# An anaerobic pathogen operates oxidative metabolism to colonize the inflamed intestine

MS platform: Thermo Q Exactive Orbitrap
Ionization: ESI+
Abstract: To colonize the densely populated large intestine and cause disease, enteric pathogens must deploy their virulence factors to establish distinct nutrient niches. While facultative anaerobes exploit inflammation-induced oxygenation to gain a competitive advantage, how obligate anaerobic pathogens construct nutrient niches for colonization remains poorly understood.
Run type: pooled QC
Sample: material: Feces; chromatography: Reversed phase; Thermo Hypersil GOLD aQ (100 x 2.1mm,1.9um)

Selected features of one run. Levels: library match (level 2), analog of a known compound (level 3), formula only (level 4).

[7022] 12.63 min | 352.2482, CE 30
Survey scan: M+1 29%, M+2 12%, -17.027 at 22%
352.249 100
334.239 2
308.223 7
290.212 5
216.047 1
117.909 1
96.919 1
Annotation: The ion is C20H34NO4+. (p = 0.97).
Annotated peaks: 290.212 C18H28NO2+ (loss of C2H6O2); 308.223 C18H30NO3+ (loss of C2H4O); 334.239 C20H32NO3+ (loss of H2O); 352.249 precursor

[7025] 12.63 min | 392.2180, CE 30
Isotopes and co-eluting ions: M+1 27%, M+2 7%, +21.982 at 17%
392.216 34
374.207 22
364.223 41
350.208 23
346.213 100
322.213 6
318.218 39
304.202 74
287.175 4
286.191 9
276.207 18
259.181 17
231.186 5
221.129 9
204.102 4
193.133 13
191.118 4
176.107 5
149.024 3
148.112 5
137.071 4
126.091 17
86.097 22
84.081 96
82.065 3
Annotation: Ion formula probably C20H30N3O5+. (p = 0.78).
Annotated peaks: 84.081 C5H10N+; 86.097 C5H12N+; 126.091 C7H12NO+; 148.112 C10H14N+; 176.107 C11H14NO+; 191.118 C11H15N2O+; 193.133 C11H17N2O+; 221.129 C12H17N2O2+; 231.186 C15H23N2+; 259.181 C16H23N2O+; 276.207 C16H26N3O+; 286.191 C17H24N3O+; 287.175 C17H23N2O2+; 304.202 C17H26N3O2+ (loss of C3H4O3); 318.218 C18H28N3O2+ (loss of C2H2O3); 322.213 C17H28N3O3+ (loss of C3H2O2); 346.213 C19H28N3O3+ (loss of CH2O2); 350.208 C18H28N3O4+ (loss of C2H2O); 364.223 C19H30N3O4+ (loss of CO); 374.207 C20H28N3O4+ (loss of H2O); 392.216 precursor

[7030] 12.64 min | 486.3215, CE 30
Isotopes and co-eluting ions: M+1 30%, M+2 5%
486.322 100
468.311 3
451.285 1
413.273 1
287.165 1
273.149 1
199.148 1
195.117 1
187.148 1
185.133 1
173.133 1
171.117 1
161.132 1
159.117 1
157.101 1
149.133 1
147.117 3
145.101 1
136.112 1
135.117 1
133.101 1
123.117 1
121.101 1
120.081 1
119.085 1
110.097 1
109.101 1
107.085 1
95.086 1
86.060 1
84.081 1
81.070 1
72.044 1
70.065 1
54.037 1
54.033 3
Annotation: The ion is C29H44NO5+. (p = 0.99).
Annotated peaks: 54.033 C3H4N+; 70.065 C4H8N+; 72.044 C3H6NO+; 81.070 C6H9+; 84.081 C5H10N+; 86.060 C4H8NO+; 95.086 C7H11+; 107.085 C8H11+; 109.101 C8H13+; 110.097 C7H12N+; 119.085 C9H11+; 120.081 C8H10N+; 121.101 C9H13+; 123.117 C9H15+; 133.101 C10H13+; 135.117 C10H15+; 136.112 C9H14N+; 145.101 C11H13+; 147.117 C11H15+; 149.133 C11H17+; 157.101 C12H13+; 159.117 C12H15+; 161.132 C12H17+; 171.117 C13H15+; 173.133 C13H17+; 185.133 C14H17+; 187.148 C14H19+; 195.117 C15H15+; 199.148 C15H19+; 273.149 C17H21O3+; 287.165 C18H23O3+; 413.273 C29H35NO+•; 451.285 C29H39O4+ (loss of H2O + NH3); 468.311 C29H42NO4+ (loss of H2O); 486.322 precursor

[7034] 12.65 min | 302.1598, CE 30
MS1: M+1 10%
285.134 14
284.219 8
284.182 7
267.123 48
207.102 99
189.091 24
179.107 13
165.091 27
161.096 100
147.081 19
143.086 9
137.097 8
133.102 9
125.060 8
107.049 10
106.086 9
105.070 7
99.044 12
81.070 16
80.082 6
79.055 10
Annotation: The ion is C14H24NO6+. (p = 1.00).
Annotated peaks: 79.055 C6H7+; 81.070 C6H9+; 99.044 C5H7O2+; 105.070 C8H9+; 107.049 C7H7O+; 125.060 C7H9O2+; 133.102 C10H13+; 137.097 C9H13O+; 143.086 C11H11+; 147.081 C10H11O+; 161.096 C11H13O+; 165.091 C10H13O2+; 179.107 C11H15O2+; 189.091 C12H13O2+; 207.102 C12H15O3+ (loss of C2H9NO3); 267.123 C14H19O5+ (loss of H2O + NH3); 285.134 C14H21O6+ (loss of NH3)

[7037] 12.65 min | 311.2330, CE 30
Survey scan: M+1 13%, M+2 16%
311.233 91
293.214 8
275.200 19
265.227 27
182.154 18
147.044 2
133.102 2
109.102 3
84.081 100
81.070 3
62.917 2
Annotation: The ion is C17H31N2O3+. (p = 0.99).
Annotated peaks: 84.081 C5H10N+; 182.154 C11H20NO+; 265.227 C16H29N2O+ (loss of CH2O2); 311.233 precursor

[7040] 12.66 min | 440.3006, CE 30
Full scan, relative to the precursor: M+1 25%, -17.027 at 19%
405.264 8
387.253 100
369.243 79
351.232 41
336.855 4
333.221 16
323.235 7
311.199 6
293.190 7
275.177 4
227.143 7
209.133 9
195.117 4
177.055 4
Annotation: The ion is C24H42NO6+. (p = 0.97).
Annotated peaks: 177.055 C10H9O3+; 209.133 C16H17+; 227.143 C16H19O+; 293.190 C21H25O+; 351.232 C24H31O2+ (loss of H11NO4); 369.243 C24H33O3+ (loss of H9NO3); 387.253 C24H35O4+ (loss of 2 H2O + NH3); 405.264 C24H37O5+ (loss of H2O + NH3)

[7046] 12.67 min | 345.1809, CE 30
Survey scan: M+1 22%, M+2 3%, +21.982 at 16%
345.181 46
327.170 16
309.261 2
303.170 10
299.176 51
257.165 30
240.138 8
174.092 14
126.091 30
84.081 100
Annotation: Likely formula C19H24N2O4 ([M+H]+, ion C19H25N2O4+). (p = 0.80).
Annotated peaks: 84.081 C5H10N+; 126.091 C7H12NO+; 174.092 C11H12NO+; 240.138 C16H18NO+; 257.165 C16H21N2O+ (loss of C3H4O3); 299.176 C18H23N2O2+ (loss of CH2O2); 303.170 C17H23N2O3+ (loss of C2H2O); 327.170 C19H23N2O3+ (loss of H2O); 345.181 precursor

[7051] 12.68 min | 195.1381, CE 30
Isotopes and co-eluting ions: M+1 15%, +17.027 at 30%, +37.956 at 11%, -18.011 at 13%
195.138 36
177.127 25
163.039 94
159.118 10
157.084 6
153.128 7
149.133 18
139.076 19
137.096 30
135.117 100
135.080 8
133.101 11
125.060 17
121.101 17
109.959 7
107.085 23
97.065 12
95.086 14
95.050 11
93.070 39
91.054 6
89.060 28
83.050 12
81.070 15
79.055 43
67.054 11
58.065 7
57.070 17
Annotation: The ion is C12H19O2+. (p = 1.00).
Annotated peaks: 57.070 C4H9+; 67.054 C5H7+; 79.055 C6H7+; 81.070 C6H9+; 83.050 C5H7O+; 91.054 C7H7+; 93.070 C7H9+; 95.050 C6H7O+; 95.086 C7H11+; 97.065 C6H9O+ (loss of C6H10O); 107.085 C8H11+ (loss of C4H8O2); 121.101 C9H13+ (loss of C3H6O2); 125.060 C7H9O2+ (loss of C5H10); 133.101 C10H13+ (loss of C2H6O2); 135.080 C9H11O+ (loss of C3H8O); 135.117 C10H15+ (loss of C2H4O2); 137.096 C9H13O+ (loss of C3H6O); 139.076 C8H11O2+ (loss of C4H8); 149.133 C11H17+ (loss of CH2O2); 153.128 C10H17O+ (loss of C2H2O); 177.127 C12H17O+ (loss of H2O); 195.138 precursor

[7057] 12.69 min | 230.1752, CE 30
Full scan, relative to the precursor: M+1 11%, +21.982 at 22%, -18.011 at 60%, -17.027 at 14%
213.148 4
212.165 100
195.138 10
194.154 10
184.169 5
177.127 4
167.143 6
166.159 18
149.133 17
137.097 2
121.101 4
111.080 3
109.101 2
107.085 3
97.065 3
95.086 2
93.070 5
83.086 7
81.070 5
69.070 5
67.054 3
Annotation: Likely formula C12H23NO3 ([M+H]+, ion C12H24NO3+). (p = 0.98).
Annotated peaks: 69.070 C5H9+; 81.070 C6H9+; 83.086 C6H11+; 93.070 C7H9+; 121.101 C9H13+; 149.133 C11H17+ (loss of CH7NO3); 166.159 C11H20N+ (loss of CH2O2 + H2O); 167.143 C11H19O+ (loss of CH5NO2); 184.169 C11H22NO+ (loss of CH2O2); 194.154 C12H20NO+ (loss of 2 H2O); 195.138 C12H19O2+ (loss of H2O + NH3); 212.165 C12H22NO2+ (loss of H2O); 213.148 C12H21O3+ (loss of NH3)
Possible structures for C12H23NO3 [M+H]+ (probability): 12-amino-12-oxododecanoic acid, NC(=O)CCCCCCCCCCC(=O)O (in silico): 0.21; none of these: 0.79

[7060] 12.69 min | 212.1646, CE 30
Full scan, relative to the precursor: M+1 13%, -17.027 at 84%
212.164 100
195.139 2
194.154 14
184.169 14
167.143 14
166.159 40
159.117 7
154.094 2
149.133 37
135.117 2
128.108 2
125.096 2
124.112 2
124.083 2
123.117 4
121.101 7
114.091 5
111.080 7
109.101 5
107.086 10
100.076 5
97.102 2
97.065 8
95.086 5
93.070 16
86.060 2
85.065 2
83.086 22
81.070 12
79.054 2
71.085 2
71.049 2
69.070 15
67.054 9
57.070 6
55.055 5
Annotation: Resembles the [M+H-H2O]+ spectrum of Dodecanedioic acid (O=C(O)CCCCCCCCCCC(=O)O, m/z 213.1485); the precursor differs by +HN -O. Ion formula C12H22NO2+. The scaffold is a hypothesis. Possibly an in-source product of 7057.
Annotated peaks: 55.055 C4H7+; 57.070 C4H9+; 67.054 C5H7+; 69.070 C5H9+; 71.049 C4H7O+; 71.085 C5H11+; 79.054 C6H7+; 81.070 C6H9+; 83.086 C6H11+; 85.065 C5H9O+; 93.070 C7H9+; 95.086 C7H11+; 97.065 C6H9O+; 97.102 C7H13+; 107.086 C8H11+; 109.101 C8H13+; 111.080 C7H11O+; 114.091 C6H12NO+ (loss of C6H10O); 121.101 C9H13+ (loss of C3H9NO2); 123.117 C9H15+ (loss of C3H7NO2); 124.112 C8H14N+ (loss of C4H8O2); 125.096 C8H13O+ (loss of C4H9NO); 135.117 C10H15+ (loss of C2H7NO2); 149.133 C11H17+ (loss of CH5NO2); 159.117 C12H15+ (loss of 2 H2O + NH3); 166.159 C11H20N+ (loss of CH2O2); 167.143 C11H19O+ (loss of CH3NO); 212.164 precursor

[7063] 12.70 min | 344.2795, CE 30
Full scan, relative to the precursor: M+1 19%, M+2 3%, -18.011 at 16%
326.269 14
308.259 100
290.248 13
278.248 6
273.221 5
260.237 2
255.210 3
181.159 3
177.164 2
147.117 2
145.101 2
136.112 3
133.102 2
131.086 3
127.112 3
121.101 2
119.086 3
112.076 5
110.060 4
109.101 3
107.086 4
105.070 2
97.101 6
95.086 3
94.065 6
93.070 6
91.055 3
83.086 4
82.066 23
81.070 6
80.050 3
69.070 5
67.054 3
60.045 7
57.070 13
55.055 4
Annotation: The ion is C19H38NO4+. (p = 1.00).
Annotated peaks: 57.070 C4H9+; 60.045 C2H6NO+; 69.070 C5H9+; 81.070 C6H9+; 82.066 C5H8N+; 83.086 C6H11+; 93.070 C7H9+; 94.065 C6H8N+; 97.101 C7H13+; 112.076 C6H10NO+; 273.221 C19H29O+ (loss of H9NO3); 278.248 C18H32NO+ (loss of CH6O3); 290.248 C19H32NO+ (loss of 3 H2O); 308.259 C19H34NO2+ (loss of 2 H2O); 326.269 C19H36NO3+ (loss of H2O)

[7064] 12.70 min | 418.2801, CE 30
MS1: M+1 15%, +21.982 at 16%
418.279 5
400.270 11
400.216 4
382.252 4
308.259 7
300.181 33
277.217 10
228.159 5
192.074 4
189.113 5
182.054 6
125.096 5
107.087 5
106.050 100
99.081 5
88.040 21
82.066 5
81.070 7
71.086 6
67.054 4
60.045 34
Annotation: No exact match. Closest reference: 3-hydroxyhexadecanoyl serine, CCCCCCCCCCCCCC(O)CC(=O)NC(CO)C(=O)O ([M+H]+ 360.2744), shifted by +58.0055 (+C2H2O2). So [M+H]+ of C21H39NO7. The formula is firmer than the structure.
Annotated peaks: 60.045 C2H6NO+; 67.054 C5H7+; 71.086 C5H11+; 81.070 C6H9+; 88.040 C3H6NO2+; 106.050 C3H8NO3+; 277.217 C18H29O2+; 400.270 C21H38NO6+ (loss of H2O); 418.279 precursor

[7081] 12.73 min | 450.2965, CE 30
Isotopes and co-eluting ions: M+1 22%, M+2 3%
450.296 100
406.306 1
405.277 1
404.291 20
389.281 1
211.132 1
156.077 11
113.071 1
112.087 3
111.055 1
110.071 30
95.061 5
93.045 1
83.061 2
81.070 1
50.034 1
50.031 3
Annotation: Likely formula C24H39N3O5 ([M+H]+, ion C24H40N3O5+). (p = 0.76).
Annotated peaks: 83.061 C4H7N2+; 95.061 C5H7N2+; 110.071 C5H8N3+; 112.087 C5H10N3+; 156.077 C6H10N3O2+; 404.291 C23H38N3O3+ (loss of CH2O2); 450.296 precursor

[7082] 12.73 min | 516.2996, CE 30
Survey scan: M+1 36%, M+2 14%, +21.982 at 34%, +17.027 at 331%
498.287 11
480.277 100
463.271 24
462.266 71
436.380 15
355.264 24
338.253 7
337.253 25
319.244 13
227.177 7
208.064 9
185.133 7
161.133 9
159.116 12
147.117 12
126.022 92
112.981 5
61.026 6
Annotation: Tentative: taurohyocholic acid (C26H45NO7S, [M+H]+), CC(CCC(=O)NCCS(=O)(=O)O)C1CCC2C3C(O)C(O)C4CC(O)CCC4(C)C3CCC12C, or a close isomer.
Annotated peaks: 126.022 C2H8NO3S+; 147.117 C11H15+; 159.116 C12H15+; 161.133 C12H17+; 185.133 C14H17+; 208.064 C7H14NO4S+; 337.253 C24H33O+; 355.264 C24H35O2+; 480.277 C26H42NO5S+ (loss of 2 H2O)

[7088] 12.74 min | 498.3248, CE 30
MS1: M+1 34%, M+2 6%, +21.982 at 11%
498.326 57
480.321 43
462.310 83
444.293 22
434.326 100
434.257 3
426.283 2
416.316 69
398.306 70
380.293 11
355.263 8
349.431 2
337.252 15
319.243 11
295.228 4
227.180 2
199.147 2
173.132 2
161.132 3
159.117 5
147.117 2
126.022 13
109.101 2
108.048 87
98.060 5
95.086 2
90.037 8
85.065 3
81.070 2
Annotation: Likely formula C27H47NO5S ([M+H]+, ion C27H48NO5S+). (p = 0.95).
Annotated peaks: 90.037 C3H8NS+; 98.060 C5H8NO+; 108.048 C3H10NOS+; 126.022 C2H8NO3S+; 159.117 C12H15+; 319.243 C24H31+; 337.252 C24H33O+; 355.263 C24H35O2+; 380.293 C23H40O4+•; 398.306 C26H40NO2+; 416.316 C26H42NO3+ (loss of CH6O2S); 434.326 C26H44NO4+ (loss of CH4OS); 444.293 C27H42NO2S+ (loss of 3 H2O); 498.326 precursor
Possible structures for C27H47NO5S [M+H]+ (probability): CC(CCC(=O)NCCS(C)=O)C1CCC2C3C(O)CC4CC(O)CCC4(C)C3CC(O)C12C: 0.19; CC(CCC(=O)NCCS(C)=O)C1CCC2C3C(O)C(O)C4CC(O)CCC4(C)C3CCC12C (in silico): 0.11; none of these: 0.70

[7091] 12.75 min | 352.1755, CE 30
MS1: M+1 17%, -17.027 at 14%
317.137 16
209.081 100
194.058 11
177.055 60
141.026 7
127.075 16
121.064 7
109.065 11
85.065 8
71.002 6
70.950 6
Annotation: The ion is C18H26NO6+. (p = 0.98).
Annotated peaks: 85.065 C5H9O+; 109.065 C7H9O+; 121.064 C8H9O+; 127.075 C7H11O2+; 177.055 C10H9O3+; 194.058 C10H10O4+•; 209.081 C11H13O4+

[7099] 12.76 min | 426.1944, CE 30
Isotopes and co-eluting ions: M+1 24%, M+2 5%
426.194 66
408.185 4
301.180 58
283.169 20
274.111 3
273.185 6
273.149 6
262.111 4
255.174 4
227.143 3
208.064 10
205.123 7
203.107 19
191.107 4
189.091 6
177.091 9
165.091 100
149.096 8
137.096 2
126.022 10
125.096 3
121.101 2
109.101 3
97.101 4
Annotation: The ion is C21H32NO6S+. (p = 0.90).
Annotated peaks: 126.022 C2H8NO3S+; 149.096 C10H13O+; 165.091 C10H13O2+; 177.091 C11H13O2+; 189.091 C12H13O2+; 203.107 C13H15O2+; 205.123 C13H17O2+; 208.064 C7H14NO4S+; 273.149 C17H21O3+; 273.185 C18H25O2+; 283.169 C19H23O2+; 301.180 C19H25O3+; 408.185 C21H30NO5S+ (loss of H2O); 426.194 precursor

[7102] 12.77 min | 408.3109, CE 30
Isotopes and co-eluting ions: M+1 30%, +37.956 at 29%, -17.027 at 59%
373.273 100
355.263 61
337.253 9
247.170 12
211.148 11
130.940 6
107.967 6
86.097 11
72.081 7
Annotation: The ion is C24H42NO4+. (p = 1.00).
Annotated peaks: 211.148 C16H19+; 247.170 C16H23O2+; 337.253 C24H33O+ (loss of H9NO3); 355.263 C24H35O2+ (loss of 2 H2O + NH3); 373.273 C24H37O3+ (loss of H2O + NH3)
